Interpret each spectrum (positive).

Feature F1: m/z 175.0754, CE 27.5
(55.0551 0.03)
(60.0565 0.06)
(69.0707 0.06)
(70.0659 0.18)
(81.0705 0.07)
(91.0548 0.21) C7H7+ (C4H4O2 lost)
(95.0861 0.04)
(98.9846 0.38)
(104.0626 0.04)
(105.0702 0.17) C8H9+ (C3H2O2 lost)
(115.0545 0.58) C9H7+ (C2H4O2 lost)
(116.0623 0.04)
(116.0711 0.04)
(117.0702 0.14) C9H9+ (C2H2O2 lost)
(119.0858 0.41) C9H11+ (C2O2 lost)
(128.0621 0.05)
(129.0702 0.09) C10H9+ (CH2O2 lost)
(131.0491 0.05) C9H7O+ (C2H4O lost)
(131.0858 0.03)
(132.0571 0.15) C9H8O+•
(133.1012 0.28)
(143.0493 0.09) C10H7O+ (CH4O lost)
(144.0570 0.14) C10H8O+•
(147.0803 0.11) C10H11O+ (CO lost)
(147.1168 0.08)
(160.0519 0.90) C10H8O2+•
(161.0560 0.04)
(175.0754 1.00) precursor
Call: Formula only (level 4): ion C11H11O2+; adduct uncertain.

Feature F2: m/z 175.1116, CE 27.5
(57.0343 0.21) C3H5O+ (C9H10 lost)
(67.0549 0.11) C5H7+ (C7H8O lost)
(70.0659 0.06)
(79.0548 0.11) C6H7+ (C6H8O lost)
(81.0704 0.07) C6H9+ (C6H6O lost)
(91.0547 0.34) C7H7+ (C5H8O lost)
(95.0496 0.13) C6H7O+ (C6H8 lost)
(98.9846 0.90)
(105.0702 0.38) C8H9+ (C4H6O lost)
(107.0493 0.09) C7H7O+ (C5H8 lost)
(116.9949 0.05)
(117.0702 0.10) C9H9+ (C3H6O lost)
(119.0857 1.00) C9H11+ (C3H4O lost)
(121.0650 0.05) C8H9O+ (C4H6 lost)
(129.0700 0.09) C10H9+ (C2H6O lost)
(131.0493 0.07) C9H7O+ (C3H8 lost)
(131.0855 0.06) C10H11+ (C2H4O lost)
(132.0571 0.05)
(133.0648 0.32) C9H9O+ (C3H6 lost)
(133.1012 0.25) C10H13+ (C2H2O lost)
(142.0777 0.12) C11H10+•
(145.0647 0.15) C10H9O+ (C2H6 lost)
(146.0725 0.39) C10H10O+•
(147.0803 0.75) C10H11O+ (C2H4 lost)
(147.1166 0.17) C11H15+ (CO lost)
(157.1011 0.10) C12H13+ (H2O lost)
(160.0882 0.10) C11H12O+•
(175.1116 0.93) precursor
Call: Composition C12H15O+; not identified further. Estimated probability 0.99.

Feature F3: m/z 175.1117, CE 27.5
(55.0551 0.02)
(56.9656 0.03)
(57.0343 1.00) C3H5O+ (C9H10 lost)
(58.0377 0.01)
(67.0550 0.02)
(69.0707 0.02)
(69.8877 0.02)
(70.0659 0.02)
(79.0551 0.02)
(81.0706 0.02)
(91.0548 0.12) C7H7+ (C5H8O lost)
(93.0705 0.02)
(95.0860 0.01)
(98.9846 0.30)
(105.0703 0.10) C8H9+ (C4H6O lost)
(117.0702 0.05) C9H9+ (C3H6O lost)
(119.0857 0.52) C9H11+ (C3H4O lost)
(120.0891 0.01)
(129.0699 0.02)
(131.0854 0.02)
(133.0647 0.01)
(133.1012 0.07) C10H13+ (C2H2O lost)
(142.0775 0.02)
(146.0727 0.01)
(147.0803 0.04)
(147.1169 0.04) C11H15+ (CO lost)
(157.1009 0.02)
(175.1117 0.26) precursor
Call: Composition C12H15O+; not identified further. Estimated probability 1.00.

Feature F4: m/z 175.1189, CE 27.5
(60.0565 0.30)
(70.0659 1.00) C4H8N+ (C2H7N3O2 lost)
(71.0500 0.02) C4H7O+ (C2H8N4O lost)
(71.0693 0.01)
(72.0816 0.05) C4H10N+ (C2H5N3O2 lost)
(112.0873 0.04) C5H10N3+ (CH5NO2 lost)
(116.0709 0.20) C5H10NO2+ from *CCCC(N)C(=O)O
(130.0976 0.10) C5H12N3O+ (CH3NO lost)
(132.0214 0.01)
(158.0925 0.05) C6H12N3O2+ (NH3 lost)
(175.1190 0.12) precursor
Call: [M+H]+ of Arginine (C6H14N4O2); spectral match. N=C(N)NCCCC(N)C(=O)O. Belongs to Organic acids and derivatives / Carboxylic acids and derivatives.

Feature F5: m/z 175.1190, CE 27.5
(56.9656 0.01)
(60.0564 0.34)
(70.0659 1.00) C4H8N+ (C2H7N3O2 lost)
(71.0499 0.02) C4H7O+ (C2H8N4O lost)
(71.0691 0.01)
(72.0815 0.04) C4H10N+ (C2H5N3O2 lost)
(112.0873 0.04) C5H10N3+ (CH5NO2 lost)
(116.0708 0.23) C5H10NO2+ from *CCCC(N)C(=O)O
(130.0976 0.12) C5H12N3O+ (CH3NO lost)
(158.0923 0.06) C6H12N3O2+ (NH3 lost)
(175.1189 0.15) precursor
Call: Neutral formula C6H14N4O2 ([M+H]+); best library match Arginine, SMILES N=C(N)NCCCC(N)C(=O)O. (Organic acids and derivatives / Carboxylic acids and derivatives).

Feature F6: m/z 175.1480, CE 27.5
(55.0551 0.11) C4H7+ (C9H12 lost)
(67.0550 0.07) C5H7+ (C8H12 lost)
(69.0706 0.18) C5H9+ (C8H10 lost)
(70.0658 0.04)
(79.0549 0.09) C6H7+ (C7H12 lost)
(81.0705 0.26) C6H9+ (C7H10 lost)
(91.0548 0.32) C7H7+ (C6H12 lost)
(93.0704 0.12) C7H9+ (C6H10 lost)
(95.0860 0.17) C7H11+ (C6H8 lost)
(98.9846 0.24)
(105.0702 0.73) C8H9+ (C5H10 lost)
(107.0858 0.13) C8H11+ (C5H8 lost)
(115.0547 0.03)
(117.0702 0.07) C9H9+ (C4H10 lost)
(119.0857 1.00) C9H11+ (C4H8 lost)
(120.0892 0.03)
(121.1011 0.03)
(131.0856 0.10) C10H11+ (C3H8 lost)
(133.1012 0.75) C10H13+ (C3H6 lost)
(142.0778 0.03)
(144.0440 0.03)
(145.1011 0.06) C11H13+ (C2H6 lost)
(146.1089 0.04)
(147.1167 0.24) C11H15+ (C2H4 lost)
(157.1008 0.03)
(160.0516 0.04)
(160.1247 0.03)
(175.1481 0.95) precursor
Call: Composition C13H19+; not identified further. Estimated probability 1.00.
Possible structures for C13H20O [M+H-H2O]+ (probability): 2,5,5-trimethyl-1,3,6,7-tetrahydronaphthalen-2-ol, CC1(O)CC=C2C(=CCCC2(C)C)C1, p=0.12 | CC1=CC2=CC(O)CC(C)(C)C2CC1 (in silico), p=0.03 | something else, p=0.85

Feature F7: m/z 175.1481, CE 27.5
(55.0551 0.10) C4H7+ (C9H12 lost)
(67.0551 0.05) C5H7+ (C8H12 lost)
(69.0707 0.21) C5H9+ (C8H10 lost)
(70.0658 0.06)
(79.0549 0.08) C6H7+ (C7H12 lost)
(81.0706 0.20) C6H9+ (C7H10 lost)
(83.0862 0.03)
(91.0548 0.22) C7H7+ (C6H12 lost)
(93.0704 0.12) C7H9+ (C6H10 lost)
(95.0861 0.11) C7H11+ (C6H8 lost)
(98.9846 0.88)
(105.0703 0.48) C8H9+ (C5H10 lost)
(107.0859 0.11) C8H11+ (C5H8 lost)
(115.0546 0.02)
(116.9946 0.05)
(117.0702 0.06) C9H9+ (C4H10 lost)
(119.0858 1.00) C9H11+ (C4H8 lost)
(121.1014 0.03)
(129.0695 0.02)
(131.0856 0.11) C10H11+ (C3H8 lost)
(133.1013 0.94) C10H13+ (C3H6 lost)
(134.1045 0.04)
(145.1011 0.10) C11H13+ (C2H6 lost)
(146.1087 0.03)
(147.1169 0.22) C11H15+ (C2H4 lost)
(160.1247 0.06)
(173.1324 0.02)
(175.1482 0.82) precursor
Call: Composition C13H19+; not identified further. Estimated probability 1.00.
Possible structures for C13H20O [M+H-H2O]+ (probability): 2,5,5-trimethyl-1,3,6,7-tetrahydronaphthalen-2-ol, CC1(O)CC=C2C(=CCCC2(C)C)C1, p=0.12 | CC1=CC2=CC(O)CC(C)(C)C2CC1 (in silico), p=0.03 | something else, p=0.85

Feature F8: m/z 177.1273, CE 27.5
(55.0551 0.11) C4H7+ (C8H10O lost)
(67.0550 0.25) C5H7+ (C7H10O lost)
(69.0342 0.34) C4H5O+ (C8H12 lost)
(69.0706 0.13) C5H9+ (C7H8O lost)
(79.0549 0.19) C6H7+ (C6H10O lost)
(81.0705 0.33) C6H9+ (C6H8O lost)
(89.0391 0.43) C7H5+ (C5H12O lost)
(91.0548 0.29) C7H7+ (C5H10O lost)
(93.0704 0.54) C7H9+ (C5H8O lost)
(95.0496 0.52) C6H7O+ (C6H10 lost)
(105.0702 0.27) C8H9+ (C4H8O lost)
(107.0859 0.98) C8H11+ (C4H6O lost)
(109.0651 0.22) C7H9O+ (C5H8 lost)
(117.0337 0.66)
(117.0701 0.18) C9H9+ (C3H8O lost)
(119.0857 0.23) C9H11+ (C3H6O lost)
(121.0649 0.35) C8H9O+ (C4H8 lost)
(121.1013 0.44) C9H13+ (C3H4O lost)
(131.0857 0.26) C10H11+ (C2H6O lost)
(133.1012 0.19) C10H13+ (C2H4O lost)
(135.0805 0.59) C9H11O+ (C3H6 lost)
(135.1168 0.19) C10H15+ (C2H2O lost)
(144.0934 0.12) C11H12+•
(145.0284 0.71)
(149.0596 0.26)
(149.1325 0.24) C11H17+ (CO lost)
(159.1169 0.44) C12H15+ (H2O lost)
(177.1273 1.00) precursor
Call: Composition C12H17O+; not identified further. Estimated probability 1.00.

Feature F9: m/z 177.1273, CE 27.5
(67.0551 0.09) C5H7+ (C7H10O lost)
(69.0343 0.10) C4H5O+ (C8H12 lost)
(69.0707 0.09) C5H9+ (C7H8O lost)
(79.0549 0.13) C6H7+ (C6H10O lost)
(81.0705 0.22) C6H9+ (C6H8O lost)
(89.0391 0.21) C7H5+ (C5H12O lost)
(91.0548 0.22) C7H7+ (C5H10O lost)
(93.0704 0.48) C7H9+ (C5H8O lost)
(95.0496 0.15) C6H7O+ (C6H10 lost)
(95.0861 0.08) C7H11+ (C5H6O lost)
(105.0702 0.20) C8H9+ (C4H8O lost)
(107.0859 0.41) C8H11+ (C4H6O lost)
(109.0651 0.07) C7H9O+ (C5H8 lost)
(117.0338 0.32)
(117.0702 0.13) C9H9+ (C3H8O lost)
(119.0858 0.12) C9H11+ (C3H6O lost)
(121.0650 1.00) C8H9O+ (C4H8 lost)
(121.1014 0.22) C9H13+ (C3H4O lost)
(131.0856 0.16) C10H11+ (C2H6O lost)
(133.1012 0.08) C10H13+ (C2H4O lost)
(135.0805 0.14) C9H11O+ (C3H6 lost)
(135.1168 0.08) C10H15+ (C2H2O lost)
(144.0933 0.08)
(145.0284 0.34)
(149.0598 0.11)
(149.1326 0.29) C11H17+ (CO lost)
(159.1169 0.29) C12H15+ (H2O lost)
(177.1274 0.45) precursor
Call: Composition C12H17O+; not identified further. Estimated probability 1.00.

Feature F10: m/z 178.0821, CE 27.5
(56.0503 0.27) C3H6N+ (C2H6N2O4 lost)
(57.0456 0.01)
(62.0244 0.01)
(72.0451 1.00) C3H6NO+ (C2H6N2O3 lost)
(73.0486 0.01)
(74.0244 0.02)
(74.0608 0.03)
(76.0512 0.03)
(82.0294 0.01)
(89.0477 0.06)
(89.0714 0.04) C3H9N2O+ (C2H3NO3 lost)
(102.0554 0.01)
(115.0504 0.12) C4H7N2O2+ (CH5NO2 lost)
(117.0661 0.07) C4H9N2O2+ (CH3NO2 lost)
(118.0501 0.16) C4H8NO3+ (CH4N2O lost)
(135.0764 0.12) C4H11N2O3+ (HNCO lost)
(161.0557 0.17) C5H9N2O4+ (NH3 lost)
(178.0825 0.02) precursor
Call: Likely formula C5H11N3O4 ([M+H]+, ion C5H12N3O4+). Class: Carboxylic acids and derivatives. Estimated probability 0.99.
Possible structures for C5H11N3O4 [M+H]+ (probability): NC(=O)N(O)CCC(N)C(=O)O (in silico), p=0.18 | something else, p=0.82

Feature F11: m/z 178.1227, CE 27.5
(56.0504 0.01)
(69.9215 0.01)
(72.0451 0.02)
(91.0548 0.01)
(105.0702 0.01)
(117.0703 0.02)
(118.0372 0.01)
(118.0654 0.15) C8H8N+ (C3H8O lost)
(119.0733 0.12) C8H9N+•
(132.0811 0.01)
(134.0965 0.78) C9H12N+ (C2H4O lost)
(135.0998 0.02)
(146.0320 0.01)
(160.1122 0.01)
(162.0915 0.04) C10H12NO+ (CH4 lost)
(163.0991 0.01)
(178.1227 1.00) precursor
Call: Likely formula C11H15NO ([M+H]+, ion C11H16NO+). Estimated probability 0.93.

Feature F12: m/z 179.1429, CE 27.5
(55.0551 0.18) C4H7+ (C8H12O lost)
(57.0344 0.04)
(57.0707 0.07) C4H9+ (C8H10O lost)
(67.0550 0.58) C5H7+ (C7H12O lost)
(69.0341 0.04) C4H5O+ (C8H14 lost)
(69.0707 0.09) C5H9+ (C7H10O lost)
(71.0498 0.05) C4H7O+ (C8H12 lost)
(79.0549 0.24) C6H7+ (C6H12O lost)
(81.0705 1.00) C6H9+ (C6H10O lost)
(83.0861 0.06) C6H11+ (C6H8O lost)
(91.0547 0.14) C7H7+ (C5H12O lost)
(93.0704 0.27) C7H9+ (C5H10O lost)
(95.0496 0.20) C6H7O+ (C6H12 lost)
(95.0860 0.73) C7H11+ (C5H8O lost)
(97.0651 0.04) C6H9O+ (C6H10 lost)
(105.0702 0.22) C8H9+ (C4H10O lost)
(107.0856 0.11) C8H11+ (C4H8O lost)
(109.0651 0.22) C7H9O+ (C5H10 lost)
(109.1015 0.24) C8H13+ (C4H6O lost)
(119.0857 0.17) C9H11+ (C3H8O lost)
(121.1016 0.07) C9H13+ (C3H6O lost)
(123.0807 0.21) C8H11O+ (C4H8 lost)
(133.1013 0.10) C10H13+ (C2H6O lost)
(135.1167 0.04) C10H15+ (C2H4O lost)
(137.0961 0.08) C9H13O+ (C3H6 lost)
(151.1481 0.04) C11H19+ (CO lost)
(161.1328 0.10) C12H17+ (H2O lost)
(179.1430 0.31) precursor
Call: Composition C12H19O+; not identified further. Estimated probability 1.00.

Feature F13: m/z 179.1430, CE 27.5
(53.0394 0.05) C4H5+ (C8H14O lost)
(55.0187 0.09) C3H3O+ (C9H16 lost)
(55.0551 0.30) C4H7+ (C8H12O lost)
(67.0550 1.00) C5H7+ (C7H12O lost)
(69.0707 0.16) C5H9+ (C7H10O lost)
(79.0549 0.67) C6H7+ (C6H12O lost)
(81.0341 0.24) C5H5O+ (C7H14 lost)
(81.0705 0.92) C6H9+ (C6H10O lost)
(83.0498 0.33) C5H7O+ (C7H12 lost)
(83.0861 0.13) C6H11+ (C6H8O lost)
(91.0548 0.53) C7H7+ (C5H12O lost)
(93.0704 0.42) C7H9+ (C5H10O lost)
(95.0497 0.16) C6H7O+ (C6H12 lost)
(95.0861 0.72) C7H11+ (C5H8O lost)
(97.0653 0.29) C6H9O+ (C6H10 lost)
(105.0703 0.28) C8H9+ (C4H10O lost)
(107.0859 0.12) C8H11+ (C4H8O lost)
(109.0651 0.07) C7H9O+ (C5H10 lost)
(109.1015 0.12) C8H13+ (C4H6O lost)
(111.0807 0.09) C7H11O+ (C5H8 lost)
(113.0964 0.06) C7H13O+ (C5H6 lost)
(119.0858 0.31) C9H11+ (C3H8O lost)
(121.1013 0.05) C9H13+ (C3H6O lost)
(123.0806 0.05) C8H11O+ (C4H8 lost)
(133.1013 0.18) C10H13+ (C2H6O lost)
(135.1171 0.06) C10H15+ (C2H4O lost)
(161.1324 0.12) C12H17+ (H2O lost)
(179.1430 0.36) precursor
Call: Composition C12H19O+; not identified further. Estimated probability 1.00.

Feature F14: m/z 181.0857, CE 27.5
(67.0550 0.20) C5H7+ (C5H6O3 lost)
(79.0549 0.16) C6H7+ (C4H6O3 lost)
(81.0705 0.07) C6H9+ (C4H4O3 lost)
(83.0498 0.08) C5H7O+ (C5H6O2 lost)
(91.0547 0.25) C7H7+ (C3H6O3 lost)
(93.0704 0.09) C7H9+ (C3H4O3 lost)
(95.0496 0.08) C6H7O+ (C4H6O2 lost)
(95.0860 0.06) C7H11+ (C3H2O3 lost)
(97.0652 0.05) C6H9O+ (C4H4O2 lost)
(98.9758 0.05)
(105.0703 0.06) C8H9+ (C2H4O3 lost)
(107.0495 0.16) C7H7O+ (C3H6O2 lost)
(107.0859 0.38) C8H11+ (C2H2O3 lost)
(109.1015 0.32) C8H13+ (C2O3 lost)
(116.9861 0.07)
(117.0699 0.05) C9H9+ (CH2O2 + H2O lost)
(119.0857 0.31) C9H11+ (CH2O3 lost)
(121.0650 0.10) C8H9O+ (C2H4O2 lost)
(121.1014 0.07)
(122.0728 0.70) C8H10O+•
(125.0598 0.09) C7H9O2+ (C3H4O lost)
(134.9966 0.12)
(135.0805 0.23) C9H11O+ (CH2O2 lost)
(137.0961 1.00) C9H13O+ (CO2 lost)
(147.0916 0.04)
(163.0753 0.07) C10H11O2+ (H2O lost)
(163.1117 0.16)
(181.0858 0.14) precursor
Call: Likely formula C10H12O3 ([M+H]+, ion C10H13O3+). Class: Benzene and substituted derivatives. Estimated probability 0.99.

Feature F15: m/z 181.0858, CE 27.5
(57.0707 0.05) C4H9+ (C6H4O3 lost)
(67.0550 0.21) C5H7+ (C5H6O3 lost)
(79.0549 0.16) C6H7+ (C4H6O3 lost)
(81.0705 0.07) C6H9+ (C4H4O3 lost)
(83.0498 0.12) C5H7O+ (C5H6O2 lost)
(91.0548 0.23) C7H7+ (C3H6O3 lost)
(93.0704 0.10) C7H9+ (C3H4O3 lost)
(95.0497 0.09) C6H7O+ (C4H6O2 lost)
(95.0860 0.06) C7H11+ (C3H2O3 lost)
(97.0652 0.06) C6H9O+ (C4H4O2 lost)
(105.0703 0.06) C8H9+ (C2H4O3 lost)
(107.0495 0.16) C7H7O+ (C3H6O2 lost)
(107.0859 0.36) C8H11+ (C2H2O3 lost)
(109.1015 0.33) C8H13+ (C2O3 lost)
(116.9863 0.05)
(117.0701 0.04) C9H9+ (CH2O2 + H2O lost)
(119.0858 0.31) C9H11+ (CH2O3 lost)
(121.0651 0.09) C8H9O+ (C2H4O2 lost)
(121.1014 0.10)
(122.0728 0.69) C8H10O+•
(125.0599 0.14) C7H9O2+ (C3H4O lost)
(134.9965 0.07)
(135.0805 0.22) C9H11O+ (CH2O2 lost)
(137.0961 1.00) C9H13O+ (CO2 lost)
(147.0916 0.04)
(163.0753 0.07) C10H11O2+ (H2O lost)
(163.1118 0.23)
(181.0859 0.14) precursor
Call: Likely formula C10H12O3 ([M+H]+, ion C10H13O3+). Class: Benzene and substituted derivatives. Estimated probability 0.99.

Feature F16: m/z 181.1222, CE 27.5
(57.0708 0.22) C4H9+ (C7H8O2 lost)
(59.0499 0.04)
(69.0706 0.04)
(79.0549 0.11) C6H7+ (C5H10O2 lost)
(81.0342 0.08) C5H5O+ (C6H12O lost)
(81.0706 0.04) C6H9+ (C5H8O2 lost)
(83.0498 0.51) C5H7O+ (C6H10O lost)
(91.0549 0.05) C7H7+ (C4H10O2 lost)
(93.0704 0.10) C7H9+ (C4H8O2 lost)
(95.0497 0.17) C6H7O+ (C5H10O lost)
(97.0653 0.27) C6H9O+ (C5H8O lost)
(98.9756 0.05)
(105.0702 0.08) C8H9+ (C3H8O2 lost)
(107.0494 0.03)
(107.0859 0.14) C8H11+ (C3H6O2 lost)
(116.9864 0.08)
(119.0860 0.06) C9H11+ (C2H6O2 lost)
(121.0649 0.04)
(121.1014 0.14) C9H13+ (C2H4O2 lost)
(125.0599 0.64) C7H9O2+ (C4H8 lost)
(134.9966 0.12)
(135.1169 0.08) C10H15+ (CH2O2 lost)
(145.1012 0.13) C11H13+ (2 H2O lost)
(153.0075 0.03)
(163.1118 1.00) C11H15O+ (H2O lost)
(164.1156 0.03)
(166.0780 0.03)
(181.1224 0.27) precursor
Call: Likely formula C11H16O2 ([M+H]+, ion C11H17O2+). Estimated probability 0.96.

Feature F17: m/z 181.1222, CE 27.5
(55.0550 0.04) C4H7+ (C7H10O2 lost)
(57.0708 0.23) C4H9+ (C7H8O2 lost)
(69.0706 0.05) C5H9+ (C6H8O2 lost)
(79.0549 0.10) C6H7+ (C5H10O2 lost)
(81.0341 0.08) C5H5O+ (C6H12O lost)
(81.0704 0.08) C6H9+ (C5H8O2 lost)
(83.0498 0.52) C5H7O+ (C6H10O lost)
(91.0548 0.06) C7H7+ (C4H10O2 lost)
(93.0705 0.10) C7H9+ (C4H8O2 lost)
(95.0497 0.19) C6H7O+ (C5H10O lost)
(97.0653 0.28) C6H9O+ (C5H8O lost)
(98.9759 0.09)
(105.0703 0.08) C8H9+ (C3H8O2 lost)
(107.0859 0.14) C8H11+ (C3H6O2 lost)
(116.9861 0.14)
(119.0858 0.07) C9H11+ (C2H6O2 lost)
(121.0652 0.04)
(121.1014 0.16) C9H13+ (C2H4O2 lost)
(125.0599 0.65) C7H9O2+ (C4H8 lost)
(130.0777 0.04)
(134.9966 0.28)
(135.1169 0.07) C10H15+ (CH2O2 lost)
(145.1011 0.14) C11H13+ (2 H2O lost)
(153.0070 0.09)
(158.0125 0.06)
(163.1118 1.00) C11H15O+ (H2O lost)
(164.1152 0.03)
(181.1222 0.27) precursor
Call: Likely formula C11H16O2 ([M+H]+, ion C11H17O2+). Estimated probability 0.96.

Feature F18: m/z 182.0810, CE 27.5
(74.0243 0.01)
(91.0547 0.37) C7H7+ (C2H5NO3 lost)
(95.0496 0.05) C6H7O+ (C3H5NO2 lost)
(103.0546 0.01) C8H7+ (CH5NO3 lost)
(109.0654 0.02) C7H9O+ (C2H3NO2 lost)
(118.0652 0.02) C8H8N+ (CH2O2 + H2O lost)
(119.0493 0.37) C8H7O+ (CH5NO2 lost)
(123.0442 0.14) C7H7O2+ (C2H5NO lost)
(136.0757 1.00) C8H10NO+ (CH2O2 lost)
(137.0791 0.02)
(147.0439 0.05) C9H7O2+ (H2O + NH3 lost)
(165.0548 0.05) C9H9O3+ (NH3 lost)
(182.0808 0.03) precursor
Call: [M+H]+ of Tyrosine (C9H11NO3); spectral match. NC(Cc1ccc(O)cc1)C(=O)O The spectrum does not separate it from 3-Hydroxyphenylalanine (NC(Cc1cccc(O)c1)C(=O)O). Class: Organic acids and derivatives / Carboxylic acids and derivatives.

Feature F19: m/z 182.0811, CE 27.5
(53.0394 0.02)
(79.0548 0.01)
(91.0548 0.05) C7H7+ (C2H5NO3 lost)
(93.0704 0.04)
(95.0496 0.06) C6H7O+ (C3H5NO2 lost)
(108.0812 0.03)
(123.0444 0.02)
(126.0552 0.02)
(136.0757 1.00) C8H10NO+ (CH2O2 lost)
(137.0792 0.02)
(140.0706 0.04)
(164.0705 0.42) C9H10NO2+ (H2O lost)
Call: Likely formula C9H11NO3 ([M+H]+, ion C9H12NO3+). Estimated probability 0.85.
Possible structures for C9H11NO3 [M+H]+ (probability): Tyrosine, NC(Cc1ccc(O)cc1)C(=O)O, p=0.13 | something else, p=0.87

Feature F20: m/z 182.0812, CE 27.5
(56.9656 0.01)
(91.0548 0.33) C7H7+ (C2H5NO3 lost)
(95.0496 0.15) C6H7O+ (C3H5NO2 lost)
(103.0547 0.02) C8H7+ (CH5NO3 lost)
(107.0493 0.02) C7H7O+ (C2H5NO2 lost)
(109.0650 0.01) C7H9O+ (C2H3NO2 lost)
(118.0654 0.01) C8H8N+ (CH2O2 + H2O lost)
(119.0493 0.43) C8H7O+ (CH5NO2 lost)
(121.0649 0.01) C8H9O+ (CH3NO2 lost)
(123.0442 0.58) C7H7O2+ (C2H5NO lost)
(124.0475 0.01)
(136.0757 1.00) C8H10NO+ (CH2O2 lost)
(137.0793 0.02)
(147.0440 0.20) C9H7O2+ (H2O + NH3 lost)
(164.0567 0.01)
(165.0546 0.23) C9H9O3+ (NH3 lost)
(182.0812 0.02) precursor
Call: Putatively Tyrosine (C9H11NO3, [M+H]+): NC(Cc1ccc(O)cc1)C(=O)O. (Organic acids and derivatives > Carboxylic acids and derivatives).

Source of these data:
Organism listed for the study: Sesbania cannabina
Instrument: Q Exactive
Project: Reference metabolome of Sesbania cannabina, several tissues, redundant spectra removed
